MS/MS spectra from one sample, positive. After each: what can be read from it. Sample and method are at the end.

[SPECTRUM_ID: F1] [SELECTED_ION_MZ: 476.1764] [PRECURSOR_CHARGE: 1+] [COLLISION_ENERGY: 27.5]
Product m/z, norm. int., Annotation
55.0188, 4, C3H3O+
57.0344, 2, 
69.0342, 5, C4H5O+
73.0291, 2, 
79.0547, 4, C6H7+
81.0341, 7, 
85.0290, 15, C4H5O2+
87.0083, 6, 
97.0289, 7, C5H5O2+
99.0443, 3, 
103.0544, 5, C8H7+
105.0186, 5, 
105.0702, 39, C8H9+
108.0447, 3, 
109.0287, 5, 
115.0546, 8, C9H7+
118.0418, 3, 
127.0392, 10, 
133.0648, 43, C9H9O+
143.0600, 3, 
145.0495, 5, C6H9O4+
159.0281, 4, 
161.0597, 89, C10H9O2+
162.0633, 2, 
193.0859, 100, C11H13O3+
194.0886, 3, 
248.0760, 2, 
315.0493, 3, 
ID: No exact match. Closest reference: Syringin, COc1cc(C=CCO)cc(OC)c1OC1OC(CO)C(O)C(O)C1O ([M+NH4]+ 390.1759), shifted by +86.0004 (+C3H2O3). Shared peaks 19, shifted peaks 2. Ion C20H30NO12+, neutral C20H26O12. The link is tentative. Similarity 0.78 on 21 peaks.

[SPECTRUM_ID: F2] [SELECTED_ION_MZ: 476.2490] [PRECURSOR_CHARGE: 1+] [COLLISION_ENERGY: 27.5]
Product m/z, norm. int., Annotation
69.0343, 3, 
69.0706, 6, C5H9+
81.0341, 3, 
85.0291, 7, C4H5O2+
87.0082, 4, 
91.0547, 3, 
95.0860, 4, C7H11+
97.0289, 4, C5H5O2+
105.0187, 3, 
105.0703, 7, C8H9+
107.0859, 3, 
109.0287, 3, 
109.1015, 2, 
119.0858, 26, C9H11+
121.1015, 3, 
127.0390, 5, C6H7O3+
133.1012, 24, C10H13+
145.0498, 3, 
147.1165, 4, 
175.1481, 100, C13H19+
176.1514, 3, 
177.1640, 2, 
193.1587, 5, C13H21O+
ID: Ion C22H38NO10+, likely [M+NH4]+ of C22H34O10; structure open.

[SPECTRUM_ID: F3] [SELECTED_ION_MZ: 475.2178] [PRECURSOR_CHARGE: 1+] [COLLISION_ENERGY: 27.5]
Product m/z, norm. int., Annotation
69.0343, 12, C4H5O+
81.0342, 10, C5H5O+
85.0291, 33, C4H5O2+
87.0083, 16, C3H3O3+
93.0706, 7, C7H9+
95.0861, 6, C7H11+
97.0289, 13, C5H5O2+
99.0445, 9, C5H7O2+
105.0187, 15, C3H5O4+
105.0703, 14, C8H9+
107.0859, 9, C8H11+
109.0287, 11, C6H5O2+
119.0860, 6, C9H11+
121.1014, 10, C9H13+
127.0392, 19, C6H7O3+
131.0857, 14, C10H11+
133.1013, 100, C10H13+
145.0495, 7, C6H9O4+
145.1013, 6, C11H13+
149.0961, 48, C10H13O+
149.1328, 5, C11H17+
151.1118, 8, C10H15O+
163.1481, 5, C12H19+
173.1326, 46, C13H17+
191.1431, 49, C13H19O+
209.1536, 35, C13H21O2+
227.1640, 11, C13H23O3+
475.2108, 6, 
ID: Ion formula C22H35O11+; adduct and structure open.

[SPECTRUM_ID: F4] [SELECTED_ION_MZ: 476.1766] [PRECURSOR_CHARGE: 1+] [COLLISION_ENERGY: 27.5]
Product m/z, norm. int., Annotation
57.0344, 13, C3H5O+
69.0343, 54, C4H5O+
70.0660, 8, 
72.0816, 6, 
73.0290, 4, C3H5O2+
81.0344, 4, 
84.0815, 6, 
85.0291, 37, C4H5O2+
86.0970, 12, 
87.0447, 38, C4H7O2+
91.0549, 6, C7H7+
97.0289, 46, C5H5O2+
105.0700, 9, C8H9+
115.0393, 65, C5H7O3+
119.0495, 16, C8H7O+
127.0394, 6, C6H7O3+
133.0497, 62, C5H9O4+
145.0497, 5, C6H9O4+
147.0440, 100, C9H7O2+
150.0763, 22, C5H12NO4+
161.0595, 12, C10H9O2+
165.0547, 69, C9H9O3+
177.0553, 4, C10H9O3+
189.0548, 6, C11H9O3+
193.0858, 12, C11H13O3+
207.0656, 8, C11H11O4+
279.0856, 4, 
315.0488, 9, 
ID: Ion formula C20H30NO12+; adduct and structure open.

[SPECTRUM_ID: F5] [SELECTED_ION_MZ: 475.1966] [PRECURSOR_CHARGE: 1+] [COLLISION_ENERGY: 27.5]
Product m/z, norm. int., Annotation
79.0549, 8, C6H7+
91.0548, 6, C7H7+
103.0547, 11, C8H7+
107.0496, 8, C7H7O+
115.0545, 5, C9H7+
123.0443, 6, C7H7O2+
131.0493, 17, C9H7O+
133.0650, 5, C9H9O+
135.0441, 100, C8H7O2+
137.0597, 9, C8H9O2+
143.0856, 5, C11H11+
145.0649, 5, C10H9O+
149.0598, 16, C9H9O2+
151.0754, 14, C9H11O2+
161.0598, 16, C10H9O2+
163.0754, 18, C10H11O2+
167.0704, 66, C9H11O3+
171.0806, 5, C12H11O+
173.0599, 9, C11H9O2+
175.0755, 4, C11H11O2+
185.0598, 18, C12H9O2+
187.0754, 10, C12H11O2+
201.0910, 12, C13H13O2+
219.1012, 5, C13H15O3+
233.1171, 7, C14H17O3+
291.1015, 9, 
323.1278, 17, C20H19O4+
355.1539, 12, C21H23O5+
ID: Ion formula probably C25H31O9+.

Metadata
Study organism: Rostellularia procumbens
MS platform: Q Exactive
Project: Reference metabolome of Rostellularia procumbens, several tissues, redundant spectra removed
